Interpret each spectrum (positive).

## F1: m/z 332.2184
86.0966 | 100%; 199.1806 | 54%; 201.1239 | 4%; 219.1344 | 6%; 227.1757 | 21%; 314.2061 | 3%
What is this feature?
Likely formula C15H29N3O5 ([M+H]+, ion C15H30N3O5+). Class: Polypeptides. (p = 0.99). It comes off at 81 s.
Peak formulas, by exact mass: m/z 86.0966 C5H12N+; m/z 199.1806 C11H23N2O+; m/z 201.1239 C9H17N2O3+; m/z 219.1344 C9H19N2O4+; m/z 227.1757 C12H23N2O2+

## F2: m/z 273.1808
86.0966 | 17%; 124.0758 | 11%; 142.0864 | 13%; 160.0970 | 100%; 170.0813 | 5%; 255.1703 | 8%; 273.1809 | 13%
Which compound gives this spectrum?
Likely formula C13H24N2O4 ([M+H]+, ion C13H25N2O4+). Class: Carboxylic acids and derivatives. (p = 0.99). It comes off at 81 s.
Structure candidates for C13H24N2O4 [M+H]+, most likely first: CC(C)CC(N)C(=O)N1CCCC1C(O)CC(=O)O (in silico) 14%; CCC(C)C(N)C(=O)N1CCCC1C(O)CC(=O)O (in silico) 5%; something else 81%
Peak formulas, by exact mass: m/z 86.0966 C5H12N+; m/z 124.0758 C7H10NO+; m/z 142.0864 C7H12NO2+; m/z 160.0970 C7H14NO3+; m/z 170.0813 C8H12NO3+; m/z 255.1703 C13H23N2O3+ (loss of H2O); m/z 273.1809 precursor

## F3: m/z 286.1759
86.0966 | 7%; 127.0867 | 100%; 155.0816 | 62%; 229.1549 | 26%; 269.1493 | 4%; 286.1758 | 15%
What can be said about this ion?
Likely formula C13H23N3O4 ([M+H]+, ion C13H24N3O4+). Class: Polypeptides. (p = 0.99). It comes off at 82 s.
Structure candidates for C13H23N3O4 [M+H]+, most likely first: Gly-Pro-Leu, CC(C)CC(NC(=O)C1CCCN1C(=O)CN)C(=O)O 23%; Gly-Pro-Ile, CCC(C)C(NC(=O)C1CCCN1C(=O)CN)C(=O)O 19%; something else 58%
Peak formulas, by exact mass: m/z 86.0966 C5H12N+; m/z 127.0867 C6H11N2O+; m/z 155.0816 C7H11N2O2+; m/z 229.1549 C11H21N2O3+ (loss of C2H3NO); m/z 269.1493 C13H21N2O4+ (loss of NH3); m/z 286.1758 precursor

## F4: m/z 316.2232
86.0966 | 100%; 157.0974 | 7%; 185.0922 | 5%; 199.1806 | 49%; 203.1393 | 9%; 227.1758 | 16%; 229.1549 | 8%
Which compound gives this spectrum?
Likely formula C15H29N3O4 ([M+H]+, ion C15H30N3O4+). Class: Polypeptides. (p = 0.99). It comes off at 84 s.
Structure candidates for C15H29N3O4 [M+H]+, most likely first: Ile-Ile-Ala, CCC(C)C(N)C(=O)NC(C(=O)NC(C)C(=O)O)C(C)CC 9%; Leu-Leu-Ala, CC(C)CC(N)C(=O)NC(CC(C)C)C(=O)NC(C)C(=O)O 6%; Ile-Leu-Ala, CCC(C)C(N)C(=O)NC(CC(C)C)C(=O)NC(C)C(=O)O 6%; Leu-Ile-Ala, CCC(C)C(NC(=O)C(N)CC(C)C)C(=O)NC(C)C(=O)O 5%; something else 74%
Peak formulas, by exact mass: m/z 86.0966 C5H12N+; m/z 157.0974 C7H13N2O2+; m/z 185.0922 C8H13N2O3+; m/z 199.1806 C11H23N2O+; m/z 203.1393 C9H19N2O3+; m/z 227.1758 C12H23N2O2+ (loss of C3H7NO2); m/z 229.1549 C11H21N2O3+ (loss of C4H9NO)

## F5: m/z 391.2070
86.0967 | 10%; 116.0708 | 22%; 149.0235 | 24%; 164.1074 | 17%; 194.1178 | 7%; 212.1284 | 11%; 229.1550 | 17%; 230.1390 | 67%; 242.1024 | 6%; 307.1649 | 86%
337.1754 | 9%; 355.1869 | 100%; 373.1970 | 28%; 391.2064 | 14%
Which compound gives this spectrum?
Likely formula C17H30N2O8 ([M+H]+, ion C17H31N2O8+). Class: Carboxylic acids and derivatives. (p = 0.99). It comes off at 85 s.
Structure candidates for C17H30N2O8 [M+H]+, most likely first: CC(C)CC(NCC(=O)C(O)C(O)C(O)CO)C(=O)N1CCCC1C(=O)O (in silico) 15%; something else 85%
Peak formulas, by exact mass: m/z 86.0967 C5H12N+; m/z 116.0708 C5H10NO2+; m/z 149.0235 C8H5O3+; m/z 164.1074 C10H14NO+; m/z 194.1178 C11H16NO2+; m/z 212.1284 C11H18NO3+; m/z 229.1550 C11H21N2O3+; m/z 230.1390 C11H20NO4+; m/z 242.1024 C11H16NO5+; m/z 307.1649 C16H23N2O4+ (loss of CH8O4); m/z 337.1754 C17H25N2O5+ (loss of 3 H2O); m/z 355.1869 C17H27N2O6+ (loss of 2 H2O); m/z 373.1970 C17H29N2O7+ (loss of H2O); m/z 391.2064 precursor

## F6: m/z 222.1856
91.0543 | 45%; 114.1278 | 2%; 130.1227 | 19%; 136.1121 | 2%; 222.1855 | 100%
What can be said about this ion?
Likely formula C14H24NO ([M]+, ion C14H24NO+). Class: Benzene and substituted derivatives. (p = 0.81). It comes off at 86 s.
Structure candidates for C14H24NO [M]+, most likely first: C[N+](C)(CCCCCO)Cc1ccccc1 (in silico) 19%; something else 81%
Peak formulas, by exact mass: m/z 91.0543 C7H7+; m/z 130.1227 C7H16NO+ (loss of C7H8); m/z 222.1855 precursor

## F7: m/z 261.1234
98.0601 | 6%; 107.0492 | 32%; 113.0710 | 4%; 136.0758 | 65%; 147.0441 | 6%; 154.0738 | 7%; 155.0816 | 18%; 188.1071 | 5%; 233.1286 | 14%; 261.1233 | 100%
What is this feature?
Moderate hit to cyclo(tyrosyl-prolyl), O=C1C(Cc2ccc(O)cc2)N=C(O)C2CCCN12; C14H16N2O3 as [M+H]+. The formula is firmer than the structure. (Organic acids and derivatives > Carboxylic acids and derivatives). It comes off at 86 s.
Peak formulas, by exact mass: m/z 98.0601 C5H8NO+; m/z 107.0492 C7H7O+; m/z 113.0710 C5H9N2O+; m/z 136.0758 C8H10NO+; m/z 147.0441 C9H7O2+; m/z 154.0738 C7H10N2O2+•; m/z 155.0816 C7H11N2O2+; m/z 188.1071 C12H14NO+ (loss of C2H3NO2); m/z 233.1286 C13H17N2O2+ (loss of CO); m/z 261.1233 precursor

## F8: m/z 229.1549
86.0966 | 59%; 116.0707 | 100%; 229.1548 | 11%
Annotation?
Likely formula C11H20N2O3 ([M+H]+, ion C11H21N2O3+). Class: Carboxylic acids and derivatives. (p = 0.99). It comes off at 86 s.
Structure candidates for C11H20N2O3 [M+H]+, most likely first: H-Ile-Pro-OH, CCC(C)C(N)C(=O)N1CCCC1C(=O)O 29%; Leucylproline, CC(C)CC(N)C(=O)N1CCCC1C(=O)O 17%; something else 54%
Peak formulas, by exact mass: m/z 86.0966 C5H12N+; m/z 116.0707 C5H10NO2+; m/z 229.1548 precursor

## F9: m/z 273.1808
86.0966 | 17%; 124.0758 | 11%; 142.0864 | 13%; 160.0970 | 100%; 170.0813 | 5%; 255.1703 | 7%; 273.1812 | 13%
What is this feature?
Likely formula C13H24N2O4 ([M+H]+, ion C13H25N2O4+). Class: Carboxylic acids and derivatives. (p = 0.99). It comes off at 87 s.
Structure candidates for C13H24N2O4 [M+H]+, most likely first: CC(C)CC(N)C(=O)N1CCCC1C(O)CC(=O)O (in silico) 14%; CCC(C)C(N)C(=O)N1CCCC1C(O)CC(=O)O (in silico) 5%; something else 81%
Peak formulas, by exact mass: m/z 86.0966 C5H12N+; m/z 124.0758 C7H10NO+; m/z 142.0864 C7H12NO2+; m/z 160.0970 C7H14NO3+; m/z 170.0813 C8H12NO3+; m/z 255.1703 C13H23N2O3+ (loss of H2O); m/z 273.1812 precursor

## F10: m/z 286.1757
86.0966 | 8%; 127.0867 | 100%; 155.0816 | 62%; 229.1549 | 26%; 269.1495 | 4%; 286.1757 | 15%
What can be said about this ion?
Likely formula C13H23N3O4 ([M+H]+, ion C13H24N3O4+). Class: Polypeptides. (p = 0.99). It comes off at 88 s.
Structure candidates for C13H23N3O4 [M+H]+, most likely first: Gly-Pro-Leu, CC(C)CC(NC(=O)C1CCCN1C(=O)CN)C(=O)O 23%; Gly-Pro-Ile, CCC(C)C(NC(=O)C1CCCN1C(=O)CN)C(=O)O 19%; something else 58%
Peak formulas, by exact mass: m/z 86.0966 C5H12N+; m/z 127.0867 C6H11N2O+; m/z 155.0816 C7H11N2O2+; m/z 229.1549 C11H21N2O3+ (loss of C2H3NO); m/z 269.1495 C13H21N2O4+ (loss of NH3); m/z 286.1757 precursor

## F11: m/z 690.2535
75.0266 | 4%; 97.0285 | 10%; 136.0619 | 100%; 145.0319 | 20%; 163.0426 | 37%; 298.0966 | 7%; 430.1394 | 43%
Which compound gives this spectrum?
Not annotated. It comes off at 88 s.

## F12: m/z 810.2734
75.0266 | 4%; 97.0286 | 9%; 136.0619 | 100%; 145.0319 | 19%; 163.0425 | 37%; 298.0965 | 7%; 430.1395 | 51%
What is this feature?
No confident match or formula. It comes off at 92 s.

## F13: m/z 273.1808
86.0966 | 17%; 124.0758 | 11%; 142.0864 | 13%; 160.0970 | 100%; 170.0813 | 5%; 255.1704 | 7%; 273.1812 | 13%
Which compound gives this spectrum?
Likely formula C13H24N2O4 ([M+H]+, ion C13H25N2O4+). Class: Carboxylic acids and derivatives. (p = 0.99). It comes off at 93 s.
Structure candidates for C13H24N2O4 [M+H]+, most likely first: CC(C)CC(N)C(=O)N1CCCC1C(O)CC(=O)O (in silico) 14%; CCC(C)C(N)C(=O)N1CCCC1C(O)CC(=O)O (in silico) 5%; something else 81%
Peak formulas, by exact mass: m/z 86.0966 C5H12N+; m/z 124.0758 C7H10NO+; m/z 142.0864 C7H12NO2+; m/z 160.0970 C7H14NO3+; m/z 170.0813 C8H12NO3+; m/z 255.1704 C13H23N2O3+ (loss of H2O); m/z 273.1812 precursor

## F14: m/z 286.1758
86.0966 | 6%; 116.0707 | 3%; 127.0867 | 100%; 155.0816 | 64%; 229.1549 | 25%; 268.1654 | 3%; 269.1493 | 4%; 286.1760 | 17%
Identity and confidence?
Likely formula C13H23N3O4 ([M+H]+, ion C13H24N3O4+). Class: Polypeptides. (p = 0.99). It comes off at 93 s.
Structure candidates for C13H23N3O4 [M+H]+, most likely first: Gly-Pro-Leu, CC(C)CC(NC(=O)C1CCCN1C(=O)CN)C(=O)O 23%; Gly-Pro-Ile, CCC(C)C(NC(=O)C1CCCN1C(=O)CN)C(=O)O 19%; something else 58%
Peak formulas, by exact mass: m/z 86.0966 C5H12N+; m/z 127.0867 C6H11N2O+; m/z 155.0816 C7H11N2O2+; m/z 229.1549 C11H21N2O3+ (loss of C2H3NO); m/z 269.1493 C13H21N2O4+ (loss of NH3); m/z 286.1760 precursor

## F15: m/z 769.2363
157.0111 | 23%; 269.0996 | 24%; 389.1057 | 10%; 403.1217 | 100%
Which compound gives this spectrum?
Unassigned. It comes off at 94 s.

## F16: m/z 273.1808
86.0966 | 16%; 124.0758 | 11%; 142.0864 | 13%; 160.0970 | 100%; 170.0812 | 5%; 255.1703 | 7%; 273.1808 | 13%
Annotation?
Likely formula C13H24N2O4 ([M+H]+, ion C13H25N2O4+). Class: Carboxylic acids and derivatives. (p = 0.99). It comes off at 98 s.
Structure candidates for C13H24N2O4 [M+H]+, most likely first: CC(C)CC(N)C(=O)N1CCCC1C(O)CC(=O)O (in silico) 14%; CCC(C)C(N)C(=O)N1CCCC1C(O)CC(=O)O (in silico) 5%; something else 81%
Peak formulas, by exact mass: m/z 86.0966 C5H12N+; m/z 124.0758 C7H10NO+; m/z 142.0864 C7H12NO2+; m/z 160.0970 C7H14NO3+; m/z 170.0812 C8H12NO3+; m/z 255.1703 C13H23N2O3+ (loss of H2O); m/z 273.1808 precursor

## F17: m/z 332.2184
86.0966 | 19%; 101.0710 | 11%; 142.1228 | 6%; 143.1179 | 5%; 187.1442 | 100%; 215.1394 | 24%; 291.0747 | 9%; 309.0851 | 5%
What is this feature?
Likely formula C15H29N3O5 ([M+H]+, ion C15H30N3O5+). (p = 0.95). It comes off at 99 s.
Structure candidates for C15H29N3O5 [M+H]+, most likely first: Thr-Leu-Val, CC(C)CC(NC(=O)C(N)C(C)O)C(=O)NC(C(=O)O)C(C)C 16%; Thr-Ile-Val, CCC(C)C(NC(=O)C(N)C(C)O)C(=O)NC(C(=O)O)C(C)C 11%; something else 73%
Peak formulas, by exact mass: m/z 86.0966 C5H12N+; m/z 101.0710 C4H9N2O+; m/z 142.1228 C8H16NO+; m/z 143.1179 C7H15N2O+; m/z 187.1442 C9H19N2O2+; m/z 215.1394 C10H19N2O3+

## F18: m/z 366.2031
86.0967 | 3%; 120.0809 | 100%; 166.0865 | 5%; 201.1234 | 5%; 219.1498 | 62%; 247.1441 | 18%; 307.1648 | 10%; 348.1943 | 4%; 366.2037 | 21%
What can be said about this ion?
Likely formula C18H27N3O5 ([M+H]+, ion C18H28N3O5+). (p = 0.99). It comes off at 99 s.
Peak formulas, by exact mass: m/z 120.0809 C8H10N+; m/z 166.0865 C9H12NO2+; m/z 201.1234 C9H17N2O3+; m/z 219.1498 C13H19N2O+; m/z 247.1441 C14H19N2O2+; m/z 307.1648 C16H23N2O4+ (loss of C2H5NO); m/z 366.2037 precursor

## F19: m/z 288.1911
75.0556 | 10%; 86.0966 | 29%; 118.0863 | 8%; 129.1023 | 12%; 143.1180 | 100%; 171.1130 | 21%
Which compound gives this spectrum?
Likely formula C13H25N3O4 ([M+H]+, ion C13H26N3O4+). (p = 0.99). It comes off at 101 s.
Structure candidates for C13H25N3O4 [M+H]+, most likely first: Gly-Ile-Val, CCC(C)C(NC(=O)CN)C(=O)NC(C(=O)O)C(C)C 23%; Gly-Leu-Val, CC(C)CC(NC(=O)CN)C(=O)NC(C(=O)O)C(C)C 7%; something else 70%
Peak formulas, by exact mass: m/z 75.0556 C2H7N2O+; m/z 86.0966 C5H12N+; m/z 118.0863 C5H12NO2+; m/z 129.1023 C6H13N2O+; m/z 143.1180 C7H15N2O+; m/z 171.1130 C8H15N2O2+

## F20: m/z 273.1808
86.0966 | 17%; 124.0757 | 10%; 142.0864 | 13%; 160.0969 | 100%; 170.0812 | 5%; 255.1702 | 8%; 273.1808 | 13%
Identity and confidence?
Likely formula C13H24N2O4 ([M+H]+, ion C13H25N2O4+). Class: Carboxylic acids and derivatives. (p = 0.99). It comes off at 104 s.
Structure candidates for C13H24N2O4 [M+H]+, most likely first: CC(C)CC(N)C(=O)N1CCCC1C(O)CC(=O)O (in silico) 14%; CCC(C)C(N)C(=O)N1CCCC1C(O)CC(=O)O (in silico) 5%; something else 81%
Peak formulas, by exact mass: m/z 86.0966 C5H12N+; m/z 124.0757 C7H10NO+; m/z 142.0864 C7H12NO2+; m/z 160.0969 C7H14NO3+; m/z 170.0812 C8H12NO3+; m/z 255.1702 C13H23N2O3+ (loss of H2O); m/z 273.1808 precursor

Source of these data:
Organism: Amycolatopsis
Acquired on: Q-Exactive
Study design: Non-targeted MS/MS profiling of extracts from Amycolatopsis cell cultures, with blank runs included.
Preparation in this study: Cell culture extracts analysed by LC-MS/MS on a Q-Exactive instrument.
Method: Q-Exactive LC-MS/MS
Material: cell culture extract
Project: Amycolatopsis Extracts
Tags: Amycolatopsis, LC-MS/MS, extracts
